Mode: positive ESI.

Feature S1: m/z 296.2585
msms = {60.0811: 0.32, 61.0842: 0.06, 67.0543: (0.17, "C5H7+"), 69.0698: (0.06, "C5H9+"), 71.0852: (0.09, "C5H11+"), 81.0699: (0.36, "C6H9+"), 83.0854: (0.08, "C6H11+"), 84.9593: 0.11, 91.0560: 0.06, 93.0698: (0.06, "C7H9+"), 95.0855: (0.43, "C7H11+"), 99.0804: (0.09, "C6H11O+"), 107.0857: (0.07, "C8H11+"), 109.1013: (0.28, "C8H13+"), 111.0801: (0.13, "C7H11O+"), 121.1009: (0.10, "C9H13+"), 123.1163: (0.15, "C9H15+"), 135.1168: (0.07, "C10H15+"), 137.1320: (0.07, "C10H17+"), 147.1168: (0.09, "C11H15+"), 149.1334: 0.07, 224.9217: 0.06, 225.0417: 0.08, 243.2096: (0.06, "C18H27+"), 250.9010: 0.11, 251.2370: (0.07, "C17H31O+"), 261.2226: 0.11, 265.0199: 0.07, 266.9968: 0.14, 268.9148: 0.14, 269.8774: 0.06, 279.2316: (1.00, "C18H31O2+"), 280.2324: 0.09, 281.0504: 0.22, 281.9135: 0.07, 283.0303: 0.51}
-> Ion formula C18H34NO2+; adduct and structure open. tR 14.2 min.

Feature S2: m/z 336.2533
msms = {60.0810: (1.00, "C3H10N+"), 180.0993: 0.07, 218.8683: 0.05, 308.9065: 0.03, 336.2515: (0.77, "C20H34NO3+ precursor")}
-> Ion formula C20H34NO3+; adduct and structure open. tR 13.5 min.

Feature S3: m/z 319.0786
msms = {84.9599: 0.06, 103.0541: (0.74, "C8H7+"), 127.0540: (0.16, "C10H7+"), 128.0618: (0.14, "C10H8+•"), 131.0491: (0.05, "C9H7O+"), 145.0647: (0.81, "C10H9O+"), 145.0908: 0.04, 147.0270: (0.06, "C9H7S+"), 155.0311: 0.04, 155.0602: 0.88, 156.0635: 0.03, 191.0157: (1.00, "C10H7O2S+"), 287.1525: 0.05, 305.1608: 0.05, 319.0781: (0.67, "C20H15O2S+ precursor")}
-> Likely formula C20H14O2S ([M+H]+, ion C20H15O2S+). Class: Naphthalenes. tR 13.7 min.
Possible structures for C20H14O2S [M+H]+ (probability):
- 2-naphthalen-2-ylsulfonylnaphthalene, O=S(=O)(c1ccc2ccccc2c1)c1ccc2ccccc2c1 0.24
- 2-naphthalen-1-ylsulfonylnaphthalene, O=S(=O)(c1ccc2ccccc2c1)c1cccc2ccccc12 0.12
- 1-naphthalen-1-ylsulfonylnaphthalene, O=S(=O)(c1cccc2ccccc12)c1cccc2ccccc12 0.07
- none of these 0.57

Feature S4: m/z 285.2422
msms = {55.0545: (0.06, "C4H7+"), 57.0702: (0.11, "C4H9+"), 67.0543: (0.07, "C5H7+"), 69.0699: (0.24, "C5H9+"), 71.0492: (0.08, "C4H7O+"), 71.0855: (0.14, "C5H11+"), 81.0698: (0.23, "C6H9+"), 83.0857: (0.20, "C6H11+"), 84.9594: 0.10, 85.0646: (0.09, "C5H9O+"), 85.1011: (0.12, "C6H13+"), 95.0855: (0.31, "C7H11+"), 97.1012: (0.24, "C7H13+"), 99.0803: (0.22, "C6H11O+"), 109.1012: (0.23, "C8H13+"), 111.1171: (0.15, "C8H15+"), 113.0957: (0.17, "C7H13O+"), 121.1010: (0.15, "C9H13+"), 123.1165: (0.16, "C9H15+"), 125.1324: (0.08, "C9H17+"), 133.1011: (0.09, "C10H13+"), 135.1166: (0.10, "C10H15+"), 137.1326: (0.09, "C10H17+"), 147.1165: (0.07, "C11H15+"), 151.1121: (0.06, "C10H15O+"), 151.1478: (0.07, "C11H19+"), 161.1330: 0.09, 165.1278: 0.06, 207.2099: (0.10, "C15H27+"), 217.1942: (0.23, "C16H25+"), 225.2217: (0.15, "C15H29O+"), 235.2057: (0.17, "C16H27O+"), 238.9481: 0.09, 253.2159: (0.12, "C16H29O2+"), 271.2263: (1.00, "C16H31O3+"), 272.2296: 0.07}
-> Likely formula C17H32O3 ([M+H]+, ion C17H33O3+). tR 14.5 min.
Possible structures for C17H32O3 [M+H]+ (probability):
- methyl 12-oxohexadecanoate, CCCCC(=O)CCCCCCCCCCC(=O)OC 0.10
- methyl 11-oxohexadecanoate, CCCCCC(=O)CCCCCCCCCC(=O)OC 0.03
- none of these 0.87

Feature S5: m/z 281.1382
msms = {57.0339: (0.07, "C3H5O+"), 60.0816: 0.03, 61.0284: (0.06, "C2H5O2+"), 69.0336: (0.23, "C4H5O+"), 82.9447: 0.06, 83.0489: (0.07, "C5H7O+"), 84.9594: 0.07, 85.0280: (0.13, "C4H5O2+"), 90.9759: 0.06, 91.0386: (0.09, "C3H7O3+"), 99.0443: (0.04, "C5H7O2+"), 107.0854: (0.42, "C8H11+"), 109.1001: 0.04, 111.0440: (0.10, "C6H7O2+"), 119.0846: (0.10, "C9H11+"), 129.0540: (0.10, "C6H9O3+"), 135.0803: (1.00, "C9H11O+"), 135.1032: 0.05, 136.0829: 0.03, 147.0654: (0.08, "C6H11O4+"), 174.8990: 0.05, 184.8831: 0.03, 192.9102: 0.06, 202.8931: 0.09, 216.9132: 0.03, 220.9035: 0.29, 221.9072: 0.03, 234.9212: 0.18, 235.9065: 0.04, 238.9125: 0.04, 248.8991: 0.05, 252.8801: 0.04, 252.9342: 0.08, 266.9017: 0.04}
-> Ion formula C15H21O5+; adduct and structure open. tR 13.1 min.

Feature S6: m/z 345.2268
msms = {55.0546: (0.10, "C4H7+"), 57.0702: (0.05, "C4H9+"), 69.0697: (0.05, "C5H9+"), 81.0701: (0.07, "C6H9+"), 83.0488: (0.15, "C5H7O+"), 83.0855: (0.10, "C6H11+"), 84.9596: 0.04, 95.0859: (0.06, "C7H11+"), 97.0650: (0.05, "C6H9O+"), 97.1011: (0.09, "C7H13+"), 101.0596: (0.70, "C5H9O2+"), 107.0857: (0.07, "C8H11+"), 109.1007: (0.04, "C8H13+"), 111.0440: (1.00, "C6H7O2+"), 111.0810: (0.05, "C7H11O+"), 121.1010: (0.08, "C9H13+"), 125.0961: (0.05, "C8H13O+"), 129.0543: (0.77, "C6H9O3+"), 135.1170: (0.04, "C10H15+"), 139.1517: 0.03, 143.0711: (0.11, "C7H11O3+"), 147.0651: (0.42, "C6H11O4+"), 163.1480: (0.46, "C12H19+"), 181.1586: (0.48, "C12H21O+"), 185.0264: 0.03, 199.1689: (0.53, "C12H23O2+"), 199.2078: 0.05, 204.0885: 0.04, 251.0570: 0.03, 299.1536: 0.04, 309.2052: (0.14, "C18H29O4+"), 313.1788: 0.12, 327.2137: 0.11}
-> Likely formula C18H32O6 ([M+H]+, ion C18H33O6+). tR 13.7 min.
Possible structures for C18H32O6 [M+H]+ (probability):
- O=C(O)CCCCCCCCCCCOC(=O)CCCCC(=O)O (in silico) 0.12
- none of these 0.88

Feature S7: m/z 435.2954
msms = {55.0547: (0.06, "C4H7+"), 57.0700: (0.11, "C4H9+ (*CCCC)"), 83.0489: (0.04, "C5H7O+"), 83.0854: (0.03, "C6H11+"), 89.0597: (0.71, "C4H9O2+"), 101.0962: (0.13, "C6H13O+ (*CCOCCCC)"), 107.0704: (0.16, "C4H11O3+"), 111.0440: (0.19, "C6H7O2+"), 119.0854: 0.07, 145.1224: (0.53, "C8H17O2+ (*CCOCCOCCCC)"), 155.0702: (1.00, "C8H11O3+"), 157.0861: (0.17, "C8H13O3+"), 163.1330: (0.70, "C8H19O3+ (*OCCOCCOCCCC)"), 173.0809: (0.16, "C8H13O4+"), 217.1067: (0.22, "C10H17O5+"), 255.1582: 0.12, 261.1338: (0.09, "C12H21O6+"), 317.1952: (0.24, "C16H29O6+ (*CCOC(=O)CCCCC(=O)OCCOCCOCCCC)")}
-> [M+H]+ of Bis[2-(2-butoxyethoxy)ethyl] hexandioate (C22H42O8); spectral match. CCCCOCCOCCOC(=O)CCCCC(=O)OCCOCCOCCCC. tR 14.2 min.

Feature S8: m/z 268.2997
msms = {55.0544: (0.09, "C4H7+"), 57.0701: (0.08, "C4H9+"), 67.0543: (0.01, "C5H7+"), 67.0619: 0.01, 67.0700: 0.02, 67.0778: 0.01, 69.0699: (0.18, "C5H9+"), 71.0856: (0.07, "C5H11+"), 81.0696: (0.01, "C6H9+"), 83.0854: (0.18, "C6H11+"), 84.9596: 0.02, 85.1007: (0.04, "C6H13+"), 90.9765: 0.04, 95.0856: (0.03, "C7H11+"), 97.1012: (0.13, "C7H13+"), 109.1006: (0.02, "C8H13+"), 111.1168: (0.04, "C8H15+"), 123.1164: (0.01, "C9H15+"), 125.1337: 0.01, 141.9463: 0.01, 204.8938: 0.01, 207.9271: 0.01, 208.9624: 0.01, 211.2061: 0.02, 220.1222: 0.01, 221.9012: 0.01, 222.8976: 0.02, 236.1685: 0.01, 240.9079: 0.03, 250.0337: 0.01, 254.9286: 0.01, 268.2998: (1.00, "C18H38N+ precursor")}
-> Ion formula C18H38N+; adduct and structure open. tR 14.5 min.

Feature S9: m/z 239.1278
msms = {57.0701: (0.08, "C4H9+"), 83.0852: (0.05, "C6H11+"), 84.9597: 0.07, 90.9765: 0.06, 95.0848: (0.05, "C7H11+"), 109.1011: (0.04, "C8H13+"), 125.0593: 0.03, 133.1013: 0.03, 137.0594: (0.19, "C8H9O2+"), 151.1113: 0.04, 153.0553: 0.03, 165.0545: (0.14, "C9H9O3+"), 175.1116: 0.04, 183.1742: 0.04, 191.1236: 0.08, 193.1221: (0.84, "C12H17O2+"), 200.1298: 0.06, 207.1377: 0.03, 221.1167: (1.00, "C13H17O3+"), 222.1206: 0.06, 224.9642: 0.06}
-> Likely formula C13H18O4 ([M+H]+, ion C13H19O4+). tR 13.4 min.

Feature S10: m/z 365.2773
msms = {90.9767: 0.02, 126.0525: (0.32, "C4H9NNaO2+"), 218.7528: 0.01, 240.2316: (0.19, "C15H30NO+"), 240.2825: 0.01, 262.2140: (0.31, "C15H29NNaO+"), 263.2197: 0.02, 295.0880: 0.02, 307.2718: (0.36, "C17H36N2NaO+"), 308.2784: 0.02, 351.1534: 0.02, 365.2793: (1.00, "C19H38N2NaO3+ precursor")}
-> Lauramidopropyl betaine, CCCCCCCCCCCC(=O)NCCC[N+](C)(C)CC(=O)[O-] or a close isomer (C19H38N2O3, [M+Na]+). Class: Carboxylic acids and derivatives. tR 13.4 min.
Possible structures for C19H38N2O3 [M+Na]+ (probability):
- Lauramidopropyl betaine, CCCCCCCCCCCC(=O)NCCC[N+](C)(C)CC(=O)[O-] 0.93
- none of these 0.07

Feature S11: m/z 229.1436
msms = {56.9652: 0.04, 57.0702: (0.18, "C4H9+"), 95.0860: 0.04, 99.0077: (1.00, "C4H3O3+"), 113.0238: (0.05, "C5H5O3+"), 117.0182: (0.37, "C4H5O4+"), 132.9028: 0.46, 150.9140: 0.05, 173.0814: (0.06, "C8H13O4+"), 176.1524: 0.04, 215.0960: 0.11, 229.1451: (0.22, "C12H21O4+ precursor")}
-> Likely formula C12H20O4 ([M+H]+, ion C12H21O4+). Class: Fatty Acyls. tR 13.2 min.
Possible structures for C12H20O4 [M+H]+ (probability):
- Dibutyl maleate, CCCCOC(=O)C=CC(=O)OCCCC 0.26
- bis(2-methylpropyl) (E)-but-2-enedioate, CC(C)COC(=O)C=CC(=O)OCC(C)C 0.16
- bis(2-methylpropyl) 2-methylidenepropanedioate, C=C(C(=O)OCC(C)C)C(=O)OCC(C)C 0.06
- none of these 0.52

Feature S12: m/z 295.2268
msms = {67.0541: (0.07, "C5H7+"), 69.0700: (0.05, "C5H9+"), 71.0853: (0.08, "C5H11+"), 79.0540: (0.06, "C6H7+"), 81.0700: (0.07, "C6H9+"), 84.9595: 0.08, 85.1007: (0.04, "C6H13+"), 93.0700: (0.07, "C7H9+"), 95.0501: 0.04, 95.0854: (0.08, "C7H11+"), 97.1007: (0.04, "C7H13+"), 99.0803: (0.08, "C6H11O+"), 107.0849: (0.05, "C8H11+"), 109.1008: (0.08, "C8H13+"), 113.0960: (0.04, "C7H13O+"), 119.0859: (0.04, "C9H11+"), 121.1010: (0.06, "C9H13+"), 133.0755: 0.15, 133.1006: (0.04, "C10H13+"), 135.1161: (0.04, "C10H15+"), 137.0958: (0.05, "C9H13O+"), 151.1115: (0.12, "C10H15O+"), 163.0323: 0.15, 165.1282: (0.06, "C11H17O+"), 174.8995: 0.08, 179.1422: (0.04, "C12H19O+"), 192.9093: 0.06, 208.8828: 0.03, 235.1083: 0.05, 248.9013: 0.14, 250.8931: 0.04, 266.9105: 0.09, 277.2160: (0.49, "C18H29O2+"), 278.2190: 0.04, 280.9211: 0.04, 295.2268: (1.00, "C18H31O3+ precursor")}
-> Ion formula C18H31O3+; adduct and structure open. tR 13.2 min.

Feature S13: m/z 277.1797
msms = {57.0701: (0.08, "C4H9+"), 147.0441: (0.04, "C9H7O2+"), 165.0547: (0.07, "C9H9O3+"), 179.1064: (0.11, "C11H15O2+"), 221.1171: (0.06, "C13H17O3+"), 235.1690: (0.78, "C15H23O2+"), 236.1721: 0.05, 277.1805: (1.00, "C17H25O3+ precursor")}
-> Ion formula C17H25O3+; adduct and structure open. tR 13.7 min.
Possible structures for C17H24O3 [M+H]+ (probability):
- CC(=O)OC=C1C=C(C(C)(C)C)C(=O)C(C(C)(C)C)=C1 0.26
- (3,6-ditert-butyl-2-formylphenyl) acetate, CC(=O)Oc1c(C(C)(C)C)ccc(C(C)(C)C)c1C=O 0.03
- none of these 0.71

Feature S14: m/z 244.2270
msms = {57.0701: (0.08, "C4H9+"), 62.0602: (1.00, "C2H8NO+"), 71.0854: (0.07, "C5H11+"), 81.0695: 0.03, 83.0850: (0.04, "C6H11+"), 84.9596: 0.04, 85.1006: (0.06, "C6H13+"), 95.0853: (0.07, "C7H11+"), 97.1012: 0.03, 109.1012: (0.05, "C8H13+"), 157.0972: 0.23, 181.9165: 0.03, 183.1740: (0.05, "C12H23O+"), 198.9760: 0.03, 201.0260: 0.04, 216.9796: 0.04, 217.0301: 0.04, 226.1804: 0.06, 226.2186: 0.05, 227.1997: (0.24, "C14H27O2+"), 231.0435: 0.07, 244.2254: (0.38, "C14H30NO2+ precursor")}
-> Fragments are those of a N-acylethanolamine. Mass fits NAE 12:0, C14H29NO2, as [M+H]+. tR 14.1 min.

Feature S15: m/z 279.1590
msms = {57.0700: 0.04, 84.9597: 0.10, 149.0234: (1.00, "C8H5O3+"), 158.9278: 0.12, 176.9383: 0.06, 186.9226: 0.06, 204.9335: 0.08, 214.9171: 0.07, 232.9277: 0.40, 246.9438: 0.07, 250.9384: 0.22, 264.9560: 0.03}
-> Likely formula C16H22O4 ([M+H]+, ion C16H23O4+). Class: Benzene and substituted derivatives. tR 14.4 min.
Possible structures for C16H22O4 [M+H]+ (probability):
- Dibutyl phthalate, CCCCOC(=O)c1ccccc1C(=O)OCCCC 0.35
- Octyl hydrogen phthalate, CCCCCCCCOC(=O)c1ccccc1C(=O)O 0.08
- Diisobutyl phthalate, CC(C)COC(=O)c1ccccc1C(=O)OCC(C)C 0.07
- Butyl isobutyl phthalate, CCCCOC(=O)c1ccccc1C(=O)OCC(C)C 0.04
- none of these 0.46

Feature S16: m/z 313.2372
msms = {57.0701: (0.09, "C4H9+"), 60.0808: 0.07, 67.0541: (0.09, "C5H7+"), 69.0696: (0.10, "C5H9+"), 71.0855: (0.06, "C5H11+"), 79.0538: (0.09, "C6H7+"), 81.0696: (0.15, "C6H9+"), 85.1012: (0.55, "C6H13+"), 91.0541: (0.07, "C7H7+"), 93.0699: (0.12, "C7H9+"), 95.0854: (0.27, "C7H11+"), 97.1008: (0.10, "C7H13+"), 99.0801: (0.08, "C6H11O+"), 105.0703: (0.06, "C8H9+"), 107.0856: (0.08, "C8H11+"), 109.1004: (0.06, "C8H13+"), 113.0961: (1.00, "C7H13O+"), 119.0843: 0.09, 121.1007: (0.29, "C9H13+"), 135.1167: (0.07, "C10H15+"), 139.1115: (0.15, "C9H15O+"), 141.1278: (0.09, "C9H17O+"), 147.1176: (0.16, "C11H15+"), 149.0959: (0.12, "C10H13O+"), 155.1062: (0.13, "C9H15O2+"), 157.1235: 0.05, 165.1278: (0.22, "C11H17O+"), 167.1065: (0.19, "C10H15O2+"), 183.1400: 0.16, 185.1159: 0.07, 203.1281: (0.09, "C10H19O4+"), 211.1325: (0.05, "C12H19O3+"), 217.1668: 0.08, 259.2035: 0.07, 277.2151: (0.40, "C18H29O2+"), 295.2263: (0.71, "C18H31O3+")}
-> Ion formula C18H33O4+; adduct and structure open. tR 13.3 min.

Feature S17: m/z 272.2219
msms = {69.0699: 0.04, 81.0700: (0.04, "C6H9+"), 83.0856: 0.03, 95.0856: (0.09, "C7H11+"), 109.1012: (0.07, "C8H13+"), 121.1011: (0.05, "C9H13+"), 135.1169: (0.04, "C10H15+"), 138.1281: 0.04, 152.1436: (0.04, "C10H18N+"), 191.1787: (0.05, "C14H23+"), 202.9140: 0.04, 208.2064: (0.14, "C14H26N+"), 209.1926: 0.03, 226.2168: (0.04, "C14H28NO+"), 236.2017: 0.04, 254.2105: (1.00, "C15H28NO2+"), 255.2111: 0.04, 257.9058: 0.04, 258.9025: 0.04}
-> Likely formula C15H29NO3 ([M+H]+, ion C15H30NO3+). tR 13.1 min.
Possible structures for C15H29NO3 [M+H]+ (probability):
- 15-amino-15-oxopentadecanoic acid, NC(=O)CCCCCCCCCCCCCC(=O)O (in silico) 0.16
- none of these 0.84

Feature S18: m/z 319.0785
msms = {84.9591: 0.04, 103.0541: (0.76, "C8H7+"), 127.0541: (0.15, "C10H7+"), 128.0618: (0.11, "C10H8+•"), 131.0483: (0.05, "C9H7O+"), 143.0492: (0.16, "C10H7O+"), 145.0646: (0.91, "C10H9O+"), 155.0602: 0.89, 191.0157: (1.00, "C10H7O2S+"), 192.0184: 0.04, 287.1501: 0.03, 319.0768: (0.45, "C20H15O2S+ precursor")}
-> Likely formula C20H14O2S ([M+H]+, ion C20H15O2S+). Class: Naphthalenes. tR 13.3 min.
Possible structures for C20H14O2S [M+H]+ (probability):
- 2-naphthalen-2-ylsulfonylnaphthalene, O=S(=O)(c1ccc2ccccc2c1)c1ccc2ccccc2c1 0.24
- 2-naphthalen-1-ylsulfonylnaphthalene, O=S(=O)(c1ccc2ccccc2c1)c1cccc2ccccc12 0.12
- 1-naphthalen-1-ylsulfonylnaphthalene, O=S(=O)(c1cccc2ccccc12)c1cccc2ccccc12 0.07
- none of these 0.57

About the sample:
Species: Mus musculus
MS platform: Q Exactive HF
Material: pancreatic islets
Data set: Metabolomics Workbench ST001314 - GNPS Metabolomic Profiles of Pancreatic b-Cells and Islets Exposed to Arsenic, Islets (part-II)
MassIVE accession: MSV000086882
